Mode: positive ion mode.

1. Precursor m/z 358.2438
strong (>30%): 278.1752 133.0861 [C6H13O3+] 89.0603 [C4H9O2+]
medium (5-30%): 341.2173 [C15H33O8+ loss of NH3] 323.1130 305.1022 277.1075 239.1487 [C10H23O6+] 232.1699 177.1122 [C8H17O4+] 87.0447 [C4H7O2+]
weak (<5%): 341.1227 323.1494 295.1180 283.1749 [C12H27O7+ loss of C3H9NO] 259.0973 195.1228 [C8H19O5+] 191.1263 191.1085 147.1016 131.0704 86.0970
Best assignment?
C15H36NO8+; most likely C15H32O8 as [M+NH4]+. No structure assigned. Class: Organooxygen compounds. RT = 3.7 min.
Possible structures for C15H32O8 [M+NH4]+ (probability): COCCOCCOCCOCCOCCOCCOCCO 0.08; OCCCOCCOCCOCCOCCOCCOCCO 0.05; something else 0.87

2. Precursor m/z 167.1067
strong (>30%): 167.1067 [precursor] 149.0963 [C10H13O+ loss of H2O] 125.0964 [C8H13O+ loss of C2H2O] 121.1015 [C9H13+ loss of CH2O2] 109.0652 [C7H9O+ loss of C3H6O] 107.0860 [C8H11+ loss of C2H4O2] 85.0654 [C5H9O+ loss of C5H6O] 84.9604 81.0706 [C6H9+ loss of C4H6O2]
medium (5-30%): 139.1120 [C9H15O+ loss of CO] 131.0857 [C10H11+ loss of 2 H2O] 123.0807 [C8H11O+ loss of C2H4O] 120.9812 105.0703 [C8H9+ loss of C2H6O2] 102.9707 97.1017 [C7H13+ loss of C3H2O2] 97.0653 [C6H9O+ loss of C4H6O] 95.0861 [C7H11+ loss of C3H4O2] 95.0498 [C6H7O+ loss of C4H8O] 93.0705 [C7H9+ loss of C3H6O2] 91.0549 [C7H7+ loss of C3H8O2] 79.0549 [C6H7+ loss of C4H8O2]
Identity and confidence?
Ion formula C10H15O2+; adduct and structure open. RT = 4.2 min

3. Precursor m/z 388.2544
strong (>30%): 133.0860 [C6H13O3+ from *CCOCCOCCO] 89.0603 [C4H9O2+ from *CCOCCO]
medium (5-30%): 371.2277 [C16H35O9+ loss of NH3] 177.1122 [C8H17O4+ from *CCOCCOCCOCCO]
weak (<5%): 327.2014 283.1751 221.1383 87.0447 [C4H7O2+]
Best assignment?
Octaethylene glycol, OCCOCCOCCOCCOCCOCCOCCOCCO; C16H34O9, [M+NH4]+. No standard was run. RT = 3.6 min.
Possible structures for C16H34O9 [M+NH4]+ (probability): Octaethylene glycol, OCCOCCOCCOCCOCCOCCOCCOCCO 0.91; something else 0.09

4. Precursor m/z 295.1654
strong (>30%): 295.1654 [precursor] 236.0918 [C12H14NO4+ loss of C3H9N] 218.0813 [C12H12NO3+ loss of C3H11NO]
medium (5-30%): 200.0707 [C12H10NO2+ loss of C3H13NO2] 190.0864 [C11H12NO2+] 136.0758 [C8H10NO+] 136.0395 [C7H6NO2+]
weak (<5%): 277.1546 172.0758
Annotation?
Ion formula C15H23N2O4+; adduct and structure open. RT = 3.4 min

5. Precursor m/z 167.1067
strong (>30%): 167.1066 [precursor] 149.0962 [C10H13O+ loss of H2O] 125.0963 [C8H13O+ loss of C2H2O] 123.0807 [C8H11O+ loss of C2H4O] 121.1015 [C9H13+ loss of CH2O2] 109.0652 [C7H9O+ loss of C3H6O] 107.0859 [C8H11+ loss of C2H4O2] 93.0704 [C7H9+ loss of C3H6O2] 84.9603 81.0705 [C6H9+ loss of C4H6O2] 79.0549 [C6H7+ loss of C4H8O2]
medium (5-30%): 131.0857 [C10H11+ loss of 2 H2O] 121.0651 [C8H9O+ loss of C2H6O] 120.9810 105.0703 [C8H9+ loss of C2H6O2] 102.9707 97.1017 [C7H13+ loss of C3H2O2] 97.0652 [C6H9O+ loss of C4H6O] 95.0860 [C7H11+ loss of C3H4O2] 95.0496 [C6H7O+ loss of C4H8O] 91.0548 [C7H7+ loss of C3H8O2] 85.0654 [C5H9O+ loss of C5H6O]
Which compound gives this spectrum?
Ion formula C10H15O2+; adduct and structure open. RT = 4.1 min

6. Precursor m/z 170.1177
strong (>30%): 170.1176 [precursor] 135.0806 [C9H11O+ loss of H2O + NH3] 125.0963 [C8H13O+ loss of CH3NO] 124.1123 [C8H14N+ loss of CH2O2] 107.0859 [C8H11+ loss of CH5NO2] 97.1017 [C7H13+ loss of C2H3NO2] 83.0862 [C6H11+ loss of C3H5NO2] 79.0549 [C6H7+ loss of C3H9NO2]
medium (5-30%): 153.0910 [C9H13O2+ loss of NH3] 152.1069 [C9H14NO+ loss of H2O] 142.1227 [C8H16NO+ loss of CO] 111.0807 [C7H11O+ loss of C2H5NO] 110.0685 109.1015 [C8H13+ loss of CH3NO2] 100.1126 [C6H14N+ loss of C3H2O2] 100.0761 [C5H10NO+ loss of C4H6O] 93.0704 [C7H9+ loss of C2H7NO2] 86.0606 [C4H8NO+ loss of C5H8O] 81.0705 [C6H9+ loss of C3H7NO2]
weak (<5%): 117.0702 [C9H9+ loss of 2 H2O + NH3] 91.0548 [C7H7+ loss of C2H9NO2] 82.0659 [C5H8N+ loss of C4H8O2]
What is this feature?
Ion formula C9H16NO2+; adduct and structure open. RT = 4.1 min

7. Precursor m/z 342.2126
strong (>30%): 163.1330 [C8H19O3+] 107.0707 [C4H11O3+] 89.0603 [C4H9O2+]
medium (5-30%): 325.1254 307.1180 199.1807 127.0755 [C7H11O2+] 117.0550 [C5H9O3+] 116.0710 113.0602 [C6H9O2+] 112.1125 103.0395 [C4H7O3+] 101.0966 [C6H13O+] 87.0447 [C4H7O2+] 86.0971 85.0291 [C4H5O2+]
weak (<5%): 289.1071 261.1122 133.0860 97.0290 91.0396 83.0863
Identity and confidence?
C14H32NO8+; most likely C14H28O8 as [M+NH4]+. No structure assigned. RT = 4.0 min.
Possible structures for C14H28O8 [M+NH4]+ (probability): CCCCOCCOCCOC1OC(CO)C(O)C(O)C1O 0.43; something else 0.57

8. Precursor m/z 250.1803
strong (>30%): 250.1804 [precursor] 91.0548 [C7H7+]
medium (5-30%): 158.1177 [C8H16NO2+ loss of C7H8]
weak (<5%): 233.0455 232.1686 232.1329 232.0960 232.0610 215.0918 209.1154 206.1909 204.1383 [C13H18NO+ loss of C2H6O] 204.1024 204.0663 191.0702 190.0871 190.0502 136.1122 121.0844 120.0812 115.0756 105.0703
Best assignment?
Ion formula C15H24NO2+; adduct and structure open. RT = 3.5 min.
Possible structures for C15H23NO2 [M+H]+ (probability): 8-(benzylamino)octanoic acid, O=C(O)CCCCCCCNCc1ccccc1 0.27; 6-(1-phenylpropan-2-ylamino)hexanoic acid, CC(Cc1ccccc1)NCCCCCC(=O)O 0.10; something else 0.63

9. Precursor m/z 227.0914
strong (>30%): 167.0704 [C9H11O3+ loss of C2H4O2] 95.0497 [C6H7O+]
medium (5-30%): 209.0810 [C11H13O4+ loss of H2O] 199.0871 199.0605 [C9H11O5+ loss of C2H4] 181.0500 [C9H9O4+ loss of C2H6O] 179.0703 [C10H11O3+ loss of CH4O2] 155.0706 [C8H11O3+ loss of C3H4O2] 137.0598 [C8H9O2+ loss of C3H6O3] 123.0443 [C7H7O2+]
weak (<5%): 209.1155 191.1066 181.0867 [C10H13O3+ loss of CH2O2] 181.0754 163.1119 163.0755 [C10H11O2+ loss of CH2O2 + H2O] 149.0963 149.0598 [C9H9O2+ loss of C2H6O3] 135.0806 [C9H11O+ loss of C2H4O4] 121.0651 109.0654 107.0858 [C8H11+]
Annotation?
C11H15O5+; most likely C11H14O5 as [M+H]+. No structure assigned. RT = 4.0 min

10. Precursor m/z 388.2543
strong (>30%): 133.0861 [C6H13O3+ from *CCOCCOCCO] 89.0603 [C4H9O2+ from *CCOCCO]
medium (5-30%): 371.2278 [C16H35O9+ loss of NH3] 177.1123 [C8H17O4+ from *CCOCCOCCOCCO]
weak (<5%): 327.2016 283.1755 221.1383 87.0447 [C4H7O2+]
What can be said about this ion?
Octaethylene glycol, OCCOCCOCCOCCOCCOCCOCCOCCO; C16H34O9, [M+NH4]+. No standard was run. RT = 3.7 min.
Possible structures for C16H34O9 [M+NH4]+ (probability): Octaethylene glycol, OCCOCCOCCOCCOCCOCCOCCOCCO 0.91; something else 0.09

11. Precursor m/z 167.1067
strong (>30%): 167.1066 [precursor] 149.0963 [C10H13O+ loss of H2O] 125.0964 [C8H13O+ loss of C2H2O] 121.1015 [C9H13+ loss of CH2O2] 109.0652 [C7H9O+ loss of C3H6O] 107.0860 [C8H11+ loss of C2H4O2] 93.0705 [C7H9+ loss of C3H6O2] 85.0655 [C5H9O+ loss of C5H6O] 84.9604
medium (5-30%): 131.0858 [C10H11+ loss of 2 H2O] 123.0807 [C8H11O+ loss of C2H4O] 121.0652 [C8H9O+ loss of C2H6O] 120.9812 105.0704 [C8H9+ loss of C2H6O2] 102.9708 97.1017 [C7H13+ loss of C3H2O2] 97.0653 [C6H9O+ loss of C4H6O] 95.0861 [C7H11+ loss of C3H4O2] 95.0497 [C6H7O+ loss of C4H8O] 91.0548 [C7H7+ loss of C3H8O2] 81.0706 [C6H9+ loss of C4H6O2] 79.0549 [C6H7+ loss of C4H8O2]
Annotation?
Ion formula C10H15O2+; adduct and structure open. RT = 4.3 min

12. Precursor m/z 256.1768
strong (>30%): 256.1769 [precursor] 174.1351 [C6H16N5O+ loss of C5H6O] 157.1085 [C6H13N4O+ loss of C5H9NO] 131.1293 [C5H15N4+]
medium (5-30%): 239.1504 [C11H19N4O2+ loss of NH3] 213.1712 [C10H21N4O+ loss of HNCO] 132.0658 115.0870 [C5H11N2O+] 114.1030 [C5H12N3+] 114.0553 [C5H8NO2+] 107.0860 [C8H11+] 98.0606 [C5H8NO+] 83.0498 [C5H7O+]
weak (<5%): 238.1074 196.1454 [C10H18N3O+ loss of CH4N2O] 156.1248 140.0818 125.0963 [C8H13O+] 97.0766
Identity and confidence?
C11H22N5O2+; most likely C11H21N5O2 as [M+H]+. No structure assigned. RT = 3.4 min.
Possible structures for C11H21N5O2 [M+H]+ (probability): CC(C)=CC(=O)NC(=N)NCCCCNC(N)=O (in silico) 0.19; something else 0.81

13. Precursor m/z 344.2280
strong (>30%): 327.2014 [C14H31O8+ loss of NH3] 133.0861 [C6H13O3+ from *CCOCCOCCO] 89.0603 [C4H9O2+ from *CCOCCO]
medium (5-30%): 177.1123 [C8H17O4+ from *CCOCCOCCOCCO]
weak (<5%): 283.1755 239.1489 221.1382 87.0447
Annotation?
heptaethylene glycol, OCCOCCOCCOCCOCCOCCOCCO; C14H30O8, [M+NH4]+. No standard was run. RT = 3.3 min.
Possible structures for C14H30O8 [M+NH4]+ (probability): heptaethylene glycol, OCCOCCOCCOCCOCCOCCOCCO 0.96; something else 0.04

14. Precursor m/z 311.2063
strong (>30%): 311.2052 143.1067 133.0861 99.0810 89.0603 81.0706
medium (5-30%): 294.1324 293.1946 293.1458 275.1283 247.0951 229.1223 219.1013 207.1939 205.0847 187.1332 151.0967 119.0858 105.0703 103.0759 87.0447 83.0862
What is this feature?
Unassigned. RT = 4.1 min

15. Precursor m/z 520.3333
strong (>30%): 133.0861 [C6H13O3+ from *CCOCCOCCO] 89.0603 [C4H9O2+ from *CCOCCO]
medium (5-30%): 503.3067 [C22H47O12+ loss of NH3] 177.1123 [C8H17O4+ from *CCOCCOCCOCCO] 87.0447 [C4H7O2+]
weak (<5%): 221.1384 [C10H21O5+ from *CCOCCOCCOCCOCCO] 175.0966 [C8H15O4+] 131.0705 [C6H11O3+]
Best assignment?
undecaethylene glycol, C22H46O12, [M+NH4]+, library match (level 2). SMILES C(COCCOCCOCCOCCOCCOCCOCCOCCOCCO)OCCO. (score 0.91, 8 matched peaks). RT = 4.3 min

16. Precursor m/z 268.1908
strong (>30%): 268.1909 [precursor]
medium (5-30%): 208.1697 [C13H22NO+ loss of C2H4O2] 186.1126 [C9H16NO3+ loss of C6H10] 117.0550 [C5H9O3+]
weak (<5%): 250.2173 250.1792 250.1371 250.1076 232.0980 222.1121 210.0871 208.0974 204.1013 193.0607 192.0776 180.1746 [C12H22N+ loss of C3H4O3] 168.1018 [C9H14NO2+] 126.0913 [C7H12NO+] 106.0656 [C7H8N+] 101.0601 [C5H9O2+] 98.0969 [C6H12N+] 86.0970 [C5H12N+]
Annotation?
Ion formula C15H26NO3+; adduct and structure open. RT = 4.1 min

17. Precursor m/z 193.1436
strong (>30%): 117.0914 [C6H13O2+ loss of C3H8O2] 117.0550
medium (5-30%): 175.0755 165.0910 151.0755 147.0807 135.0805 133.1012 123.0808 [C8H11O+ loss of CH10O3] 119.0858 105.0704 [C8H9+ loss of CH12O4] 99.0810 [C6H11O+ loss of C3H10O3] 91.0548 [C7H7+]
weak (<5%): 176.0715 151.0870 133.0650 120.0528 109.1015 [C8H13+ loss of CH8O4] 109.0650 95.0497 93.0704 [C7H9+] 81.0704 [C6H9+]
What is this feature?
C9H21O4+; most likely C9H20O4 as [M+H]+. No structure assigned. RT = 3.5 min

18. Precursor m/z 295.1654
strong (>30%): 295.1656 [precursor] 236.0919 [C12H14NO4+ loss of C3H9N] 218.0814 [C12H12NO3+ loss of C3H11NO]
medium (5-30%): 277.1226 200.0708 [C12H10NO2+ loss of C3H13NO2] 190.0863 [C11H12NO2+] 158.0814 [C7H12NO3+] 136.0394 [C7H6NO2+]
weak (<5%): 277.1533 232.0616 189.0908 130.0866 99.0446 84.0816
What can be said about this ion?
Ion formula C15H23N2O4+; adduct and structure open. RT = 3.6 min

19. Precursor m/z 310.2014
strong (>30%): 310.2017 [precursor]
medium (5-30%): 292.1906 [C17H26NO3+ loss of H2O] 248.2008 [C16H26NO+ loss of CH2O3] 228.1233 [C11H18NO4+ loss of C6H10] 206.1905 [C14H24N+] 166.1228 [C10H16NO+] 99.0446 [C5H7O2+]
weak (<5%): 293.1506 292.1191 274.1083 266.2120 [C16H28NO2+ loss of CO2] 264.1957 [C16H26NO2+ loss of CH2O2] 264.1241 246.1123 204.1749 [C14H22N+] 184.1335 [C10H18NO2+] 182.1181 [C10H16NO2+] 180.1742 [C12H22N+] 178.1593 [C12H20N+] 138.0916 [C8H12NO+] 124.1124 [C8H14N+] 124.0760 [C7H10NO+]
Which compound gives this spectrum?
Ion formula C17H28NO4+; adduct and structure open. RT = 4.0 min

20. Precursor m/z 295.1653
strong (>30%): 295.1655 [precursor] 236.0919 [C12H14NO4+ loss of C3H9N] 218.0814 [C12H12NO3+ loss of C3H11NO]
medium (5-30%): 200.0708 [C12H10NO2+ loss of C3H13NO2] 190.0864 [C11H12NO2+] 136.0758 [C8H10NO+] 136.0395 [C7H6NO2+]
Which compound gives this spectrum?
Ion formula C15H23N2O4+; adduct and structure open. RT = 3.5 min

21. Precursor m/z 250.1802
strong (>30%): 250.1804 [precursor] 91.0549 [C7H7+]
medium (5-30%): 233.0458 158.1178 [C8H16NO2+ loss of C7H8]
weak (<5%): 232.1698 232.1329 232.0963 232.0607 204.1390 204.1017 190.0503 121.0847 120.0812 [C8H10N+]
What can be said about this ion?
Ion formula C15H24NO2+; adduct and structure open. RT = 3.6 min.
Possible structures for C15H23NO2 [M+H]+ (probability): 8-(benzylamino)octanoic acid, O=C(O)CCCCCCCNCc1ccccc1 0.27; 6-(1-phenylpropan-2-ylamino)hexanoic acid, CC(Cc1ccccc1)NCCCCCC(=O)O 0.10; something else 0.63

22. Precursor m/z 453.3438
strong (>30%): 453.3437 [precursor] 435.3333 [C24H43N4O3+ loss of H2O] 322.2489 [C18H32N3O2+] 209.1650 [C12H21N2O+] 114.0917 [C6H12NO+]
medium (5-30%): 340.2593 [C18H34N3O3+] 228.1595 [C12H22NO3+] 227.1752 [C12H23N2O2+] 226.1915 [C12H24N3O+] 113.1077 [C6H13N2+] 96.0813 [C6H10N+]
weak (<5%): 339.2758 [C18H35N4O2+] 321.2650 208.1812 98.0970 79.0554
What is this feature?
Ion formula C24H45N4O4+; adduct and structure open. RT = 4.4 min

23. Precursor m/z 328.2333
strong (>30%): 133.0861 [C6H13O3+] 89.0603 [C4H9O2+]
medium (5-30%): 311.2065 [C14H31O7+ loss of NH3] 311.1118 310.1290 293.1377 293.1014 275.1273 265.1064 247.0966 177.1123 [C8H17O4+] 147.1013 [C7H15O3+] 112.1126 103.0759 [C5H11O2+]
weak (<5%): 311.1486 310.2372 275.0904 247.1326 235.1535 195.1226 [C8H19O5+] 191.1273 87.0448 [C4H7O2+]
What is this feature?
C14H34NO7+; most likely C14H30O7 as [M+NH4]+. No structure assigned. RT = 4.1 min.
Possible structures for C14H30O7 [M+NH4]+ (probability): OCCCOCCOCCOCCOCCOCCCO 0.10; OCCCOCCCOCCOCCOCCOCCO (in silico) 0.05; CC(O)COC(C)COCCOCCOCCOCCO (in silico) 0.04; something else 0.81

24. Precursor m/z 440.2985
strong (>30%): 440.3000 [precursor] 86.0971 [C5H12N+]
medium (5-30%): 412.3027 [C19H38N7O3+ loss of CO] 405.1635 310.1878 [C14H24N5O3+] 253.1659 [C12H21N4O2+] 225.1717 [C11H21N4O+] 171.1130 [C8H15N2O2+] 143.1180 [C7H15N2O+] 115.0869 [C5H11N2O+] 112.0872 [C5H10N3+]
weak (<5%): 423.1711 423.1293 405.1182 395.2779 [C19H35N6O3+ loss of CH3NO] 387.1458 377.1245 359.1509 359.1123 341.1406 157.1089 [C6H13N4O+] 113.0602 [C6H9O2+]
Which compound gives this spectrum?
C20H38N7O4+; most likely C20H37N7O4 as [M+H]+. No structure assigned. RT = 4.1 min

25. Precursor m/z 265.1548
strong (>30%): 265.1558 [precursor] 166.0864 [C9H12NO2+ loss of C5H9NO] 120.0811 [C8H10N+]
medium (5-30%): 248.1379 247.1462 247.1073 233.0934 229.1340 [C14H17N2O+ loss of 2 H2O] 206.0818 [C11H12NO3+ loss of C3H9N] 191.0700 [C11H11O3+ loss of C3H10N2] 188.0705 [C11H10NO2+ loss of C3H11NO] 159.1174 [C12H15+] 159.0808 [C11H11O+] 131.0855 [C10H11+] 130.0501 [C5H8NO3+] 119.0855 [C9H11+] 115.0758 [C6H11O2+] 107.0861 [C8H11+] 105.0705 [C8H9+] 91.0547 [C7H7+] 86.0970 [C5H12N+] 84.0450 [C4H6NO+]
Annotation?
Ion formula C14H21N2O3+; adduct and structure open. Class: Carboxylic acids and derivatives. RT = 3.4 min

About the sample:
Source given for the study: environmental samples
MS platform: Q Exactive
Preparation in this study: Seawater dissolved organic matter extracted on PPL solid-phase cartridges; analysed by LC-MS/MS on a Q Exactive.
Extract: PPL solid phase extraction
Setting: coastal survey (SMART)
Material: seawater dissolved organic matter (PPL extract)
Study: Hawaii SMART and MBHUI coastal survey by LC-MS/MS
